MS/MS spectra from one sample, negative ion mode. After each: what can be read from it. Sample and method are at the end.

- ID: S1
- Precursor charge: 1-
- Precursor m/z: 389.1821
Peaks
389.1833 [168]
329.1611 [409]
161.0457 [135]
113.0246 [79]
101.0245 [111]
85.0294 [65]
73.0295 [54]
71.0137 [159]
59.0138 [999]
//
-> Ion formula C18H29O9-; adduct and structure open. Estimated probability 1.00. Energy setting: 27.5.
Fragment ions: 389.1833 C18H29O9- (precursor); 329.1611 C16H25O7- loss of C2H4O2; 161.0457 C6H9O5-; 113.0246 C5H5O3-; 101.0245 C4H5O3-; 85.0294 C4H5O2-; 73.0295 C3H5O2-; 71.0137 C3H3O2-; 59.0138 C2H3O2-

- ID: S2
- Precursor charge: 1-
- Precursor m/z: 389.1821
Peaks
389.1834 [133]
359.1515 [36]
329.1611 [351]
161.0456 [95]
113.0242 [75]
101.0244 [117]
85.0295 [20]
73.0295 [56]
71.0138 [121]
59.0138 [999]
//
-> Ion formula C18H29O9-; adduct and structure open. Estimated probability 1.00. Energy setting: 27.5.
Fragment ions: 389.1834 C18H29O9- (precursor); 329.1611 C16H25O7- loss of C2H4O2; 161.0456 C6H9O5-; 113.0242 C5H5O3-; 101.0244 C4H5O3-; 73.0295 C3H5O2-; 71.0138 C3H3O2-; 59.0138 C2H3O2-

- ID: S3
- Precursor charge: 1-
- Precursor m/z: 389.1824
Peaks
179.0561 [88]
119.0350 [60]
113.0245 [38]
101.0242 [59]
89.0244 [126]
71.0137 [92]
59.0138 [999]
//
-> Ion formula C18H29O9-; adduct and structure open. Estimated probability 1.00. Energy setting: 27.5.
Fragment ions: 179.0561 C6H11O6-; 119.0350 C4H7O4-; 101.0242 C4H5O3-; 89.0244 C3H5O3-; 71.0137 C3H3O2-; 59.0138 C2H3O2-

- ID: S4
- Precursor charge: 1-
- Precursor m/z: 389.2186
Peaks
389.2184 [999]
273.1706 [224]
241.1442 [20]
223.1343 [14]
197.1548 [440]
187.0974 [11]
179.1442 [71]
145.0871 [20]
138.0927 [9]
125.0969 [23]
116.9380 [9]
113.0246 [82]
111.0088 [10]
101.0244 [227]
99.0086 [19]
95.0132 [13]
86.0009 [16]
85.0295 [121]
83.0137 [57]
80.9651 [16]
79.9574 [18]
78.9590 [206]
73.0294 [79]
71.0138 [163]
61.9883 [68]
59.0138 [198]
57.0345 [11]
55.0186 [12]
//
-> Ion formula C19H33O8-; adduct and structure open. Estimated probability 0.96. Energy setting: 27.5.
Fragment ions: 389.2184 C19H33O8- (precursor); 273.1706 C14H25O5-; 241.1442 C13H21O4-; 197.1548 C12H21O2-; 179.1442 C12H19O-; 145.0871 C7H13O3-; 125.0969 C8H13O-; 113.0246 C5H5O3-; 101.0244 C4H5O3-; 99.0086 C4H3O3-; 85.0295 C4H5O2-; 83.0137 C4H3O2-; 73.0294 C3H5O2-; 71.0138 C3H3O2-; 59.0138 C2H3O2-

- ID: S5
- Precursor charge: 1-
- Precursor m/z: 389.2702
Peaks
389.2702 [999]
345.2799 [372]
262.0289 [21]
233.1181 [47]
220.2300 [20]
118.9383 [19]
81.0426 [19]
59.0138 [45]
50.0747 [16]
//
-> Ion formula C24H37O4-; adduct and structure open. Estimated probability 1.00. Energy setting: 27.5.
Fragment ions: 389.2702 C24H37O4- (precursor); 345.2799 C23H37O2- loss of CO2; 233.1181 C14H17O3-; 59.0138 C2H3O2-

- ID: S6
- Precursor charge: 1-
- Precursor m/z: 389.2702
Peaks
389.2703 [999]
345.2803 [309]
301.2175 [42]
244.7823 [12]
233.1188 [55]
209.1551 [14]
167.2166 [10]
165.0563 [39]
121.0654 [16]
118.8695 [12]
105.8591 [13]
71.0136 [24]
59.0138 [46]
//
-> Ion formula C24H37O4-; adduct and structure open. Estimated probability 1.00. Energy setting: 27.5.
Fragment ions: 389.2703 C24H37O4- (precursor); 345.2803 C23H37O2- loss of CO2; 301.2175 C20H29O2- loss of C4H8O2; 233.1188 C14H17O3-; 209.1551 C13H21O2-; 165.0563 C9H9O3-; 121.0654 C8H9O-; 71.0136 C3H3O2-; 59.0138 C2H3O2-

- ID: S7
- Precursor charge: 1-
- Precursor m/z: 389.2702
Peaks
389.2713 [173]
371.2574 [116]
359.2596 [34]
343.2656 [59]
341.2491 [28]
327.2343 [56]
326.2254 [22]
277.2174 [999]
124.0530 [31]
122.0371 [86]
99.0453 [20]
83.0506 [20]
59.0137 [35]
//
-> Ion formula C24H37O4-; adduct and structure open. Class: Prenol lipids. Estimated probability 1.00. Energy setting: 27.5.
Fragment ions: 389.2713 C24H37O4- (precursor); 343.2656 C23H35O2- loss of CH2O2; 327.2343 C22H31O2- loss of C2H6O2; 277.2174 C18H29O2-

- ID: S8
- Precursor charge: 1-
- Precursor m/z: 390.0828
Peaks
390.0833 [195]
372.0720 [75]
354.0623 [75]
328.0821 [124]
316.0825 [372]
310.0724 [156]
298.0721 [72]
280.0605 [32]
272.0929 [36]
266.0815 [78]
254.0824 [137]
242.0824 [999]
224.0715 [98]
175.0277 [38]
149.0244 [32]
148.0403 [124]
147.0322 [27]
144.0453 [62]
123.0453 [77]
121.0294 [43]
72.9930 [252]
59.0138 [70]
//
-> Ion formula C18H16NO9-; adduct and structure open. Estimated probability 0.99. Energy setting: 27.5.
Fragment ions: 390.0833 C18H16NO9- (precursor); 372.0720 C18H14NO8- loss of H2O; 354.0623 C18H12NO7- loss of 2 H2O; 328.0821 C17H14NO6- loss of CH2O3; 316.0825 C16H14NO6- loss of C2H2O3; 310.0724 C17H12NO5- loss of CH4O4; 298.0721 C16H12NO5- loss of C2H4O4; 266.0815 C16H12NO3-; 254.0824 C15H12NO3-; 242.0824 C14H12NO3-; 224.0715 C14H10NO2-; 148.0403 C8H6NO2-; 144.0453 C9H6NO-; 123.0453 C7H7O2-; 121.0294 C7H5O2-; 72.9930 C2HO3-; 59.0138 C2H3O2-

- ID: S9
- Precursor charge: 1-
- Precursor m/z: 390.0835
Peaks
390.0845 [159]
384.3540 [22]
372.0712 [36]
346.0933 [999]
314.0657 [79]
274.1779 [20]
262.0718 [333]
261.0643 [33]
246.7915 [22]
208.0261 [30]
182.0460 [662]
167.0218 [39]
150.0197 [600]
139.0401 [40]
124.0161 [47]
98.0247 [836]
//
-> C18H16NO9- fits the precursor and fragments; [M-H]- of C18H17NO9. Structure not assigned. Energy setting: 27.5.
Fragment ions: 390.0845 C18H16NO9- (precursor); 346.0933 C17H16NO7- loss of CO2; 262.0718 C13H12NO5-; 182.0460 C8H8NO4-; 150.0197 C7H4NO3-; 139.0401 C7H7O3-; 98.0247 C4H4NO2-

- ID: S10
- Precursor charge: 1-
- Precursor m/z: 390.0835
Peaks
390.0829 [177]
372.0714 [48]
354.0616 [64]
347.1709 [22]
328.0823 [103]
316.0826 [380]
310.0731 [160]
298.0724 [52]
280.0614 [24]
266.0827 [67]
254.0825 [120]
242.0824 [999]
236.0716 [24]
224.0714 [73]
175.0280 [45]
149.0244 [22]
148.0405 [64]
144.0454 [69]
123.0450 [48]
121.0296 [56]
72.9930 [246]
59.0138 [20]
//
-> Ion formula C18H16NO9-; adduct and structure open. Estimated probability 0.99. Energy setting: 27.5.
Fragment ions: 390.0829 C18H16NO9- (precursor); 372.0714 C18H14NO8- loss of H2O; 354.0616 C18H12NO7- loss of 2 H2O; 328.0823 C17H14NO6- loss of CH2O3; 316.0826 C16H14NO6- loss of C2H2O3; 310.0731 C17H12NO5- loss of CH4O4; 298.0724 C16H12NO5- loss of C2H4O4; 266.0827 C16H12NO3-; 254.0825 C15H12NO3-; 242.0824 C14H12NO3-; 224.0714 C14H10NO2-; 148.0405 C8H6NO2-; 144.0454 C9H6NO-; 123.0450 C7H7O2-; 121.0296 C7H5O2-; 72.9930 C2HO3-

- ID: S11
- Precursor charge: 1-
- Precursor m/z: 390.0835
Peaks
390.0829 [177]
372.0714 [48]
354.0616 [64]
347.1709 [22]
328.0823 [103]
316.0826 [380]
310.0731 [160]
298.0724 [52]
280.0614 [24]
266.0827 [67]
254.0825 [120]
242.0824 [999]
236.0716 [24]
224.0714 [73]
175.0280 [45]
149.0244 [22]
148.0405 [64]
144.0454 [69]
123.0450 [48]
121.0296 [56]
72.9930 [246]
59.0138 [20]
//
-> Ion formula C18H16NO9-; adduct and structure open. Estimated probability 0.99. Energy setting: 27.5.
Fragment ions: 390.0829 C18H16NO9- (precursor); 372.0714 C18H14NO8- loss of H2O; 354.0616 C18H12NO7- loss of 2 H2O; 328.0823 C17H14NO6- loss of CH2O3; 316.0826 C16H14NO6- loss of C2H2O3; 310.0731 C17H12NO5- loss of CH4O4; 298.0724 C16H12NO5- loss of C2H4O4; 266.0827 C16H12NO3-; 254.0825 C15H12NO3-; 242.0824 C14H12NO3-; 224.0714 C14H10NO2-; 148.0405 C8H6NO2-; 144.0454 C9H6NO-; 123.0450 C7H7O2-; 121.0296 C7H5O2-; 72.9930 C2HO3-

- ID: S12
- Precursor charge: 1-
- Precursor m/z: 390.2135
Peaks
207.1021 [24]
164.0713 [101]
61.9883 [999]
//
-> Ion formula probably C18H32NO8-. Estimated probability 0.73. Energy setting: 27.5.
Fragment ions: 164.0713 C9H10NO2-

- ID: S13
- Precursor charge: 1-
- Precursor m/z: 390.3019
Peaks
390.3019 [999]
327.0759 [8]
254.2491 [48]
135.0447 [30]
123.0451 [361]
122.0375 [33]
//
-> Ion formula C24H40NO3-; adduct and structure open. Class: Phenols. Estimated probability 1.00. Energy setting: 27.5.
Fragment ions: 390.3019 C24H40NO3- (precursor); 254.2491 C16H32NO-; 135.0447 C8H7O2-; 123.0451 C7H7O2-

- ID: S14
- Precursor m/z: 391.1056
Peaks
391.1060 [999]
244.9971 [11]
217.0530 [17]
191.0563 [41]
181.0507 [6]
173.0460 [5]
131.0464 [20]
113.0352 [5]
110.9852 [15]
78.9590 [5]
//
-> Unknown. Energy setting: 27.5.

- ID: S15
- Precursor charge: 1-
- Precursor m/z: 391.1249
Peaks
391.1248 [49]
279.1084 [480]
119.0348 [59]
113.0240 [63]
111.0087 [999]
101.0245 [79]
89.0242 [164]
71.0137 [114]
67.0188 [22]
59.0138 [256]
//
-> Ion formula C16H23O11-; adduct and structure open. Estimated probability 1.00. Energy setting: 27.5.
Fragment ions: 391.1248 C16H23O11- (precursor); 279.1084 C11H19O8-; 119.0348 C4H7O4-; 113.0240 C5H5O3-; 111.0087 C5H3O3-; 101.0245 C4H5O3-; 89.0242 C3H5O3-; 71.0137 C3H3O2-; 59.0138 C2H3O2-

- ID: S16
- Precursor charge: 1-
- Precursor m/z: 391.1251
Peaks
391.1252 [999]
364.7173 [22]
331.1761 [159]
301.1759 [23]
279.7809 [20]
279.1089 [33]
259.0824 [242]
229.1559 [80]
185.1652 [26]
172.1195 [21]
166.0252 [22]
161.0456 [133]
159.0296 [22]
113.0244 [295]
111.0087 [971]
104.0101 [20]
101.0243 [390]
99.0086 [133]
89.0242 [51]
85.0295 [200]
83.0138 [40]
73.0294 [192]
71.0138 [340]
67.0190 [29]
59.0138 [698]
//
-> Ion formula C16H23O11-; adduct and structure open. Estimated probability 1.00. Energy setting: 27.5.
Fragment ions: 391.1252 C16H23O11- (precursor); 259.0824 C11H15O7-; 161.0456 C6H9O5-; 113.0244 C5H5O3-; 111.0087 C5H3O3-; 101.0243 C4H5O3-; 99.0086 C4H3O3-; 89.0242 C3H5O3-; 85.0295 C4H5O2-; 83.0138 C4H3O2-; 73.0294 C3H5O2-; 71.0138 C3H3O2-; 59.0138 C2H3O2-

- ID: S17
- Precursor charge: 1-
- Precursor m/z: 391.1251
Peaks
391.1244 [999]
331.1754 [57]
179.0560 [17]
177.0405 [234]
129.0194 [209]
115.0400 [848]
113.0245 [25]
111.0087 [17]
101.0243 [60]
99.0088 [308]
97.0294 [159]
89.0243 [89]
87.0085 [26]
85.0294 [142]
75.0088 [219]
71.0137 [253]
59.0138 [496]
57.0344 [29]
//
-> Ion formula C16H23O11-; adduct and structure open. Estimated probability 0.99. Energy setting: 27.5.
Fragment ions: 391.1244 C16H23O11- (precursor); 177.0405 C6H9O6-; 129.0194 C5H5O4-; 115.0400 C5H7O3-; 101.0243 C4H5O3-; 99.0088 C4H3O3-; 97.0294 C5H5O2-; 89.0243 C3H5O3-; 85.0294 C4H5O2-; 75.0088 C2H3O3-; 71.0137 C3H3O2-; 59.0138 C2H3O2-

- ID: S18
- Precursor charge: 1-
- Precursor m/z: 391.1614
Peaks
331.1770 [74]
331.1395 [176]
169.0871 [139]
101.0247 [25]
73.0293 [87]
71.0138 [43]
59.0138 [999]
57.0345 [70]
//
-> Ion formula C17H27O10-; adduct and structure open. Estimated probability 0.99. Energy setting: 27.5.
Fragment ions: 331.1395 C15H23O8- loss of C2H4O2; 169.0871 C9H13O3-; 73.0293 C3H5O2-; 71.0138 C3H3O2-; 59.0138 C2H3O2-; 57.0345 C3H5O-

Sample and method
Study organism: Coptis chinensis
MS platform: Q Exactive
Title: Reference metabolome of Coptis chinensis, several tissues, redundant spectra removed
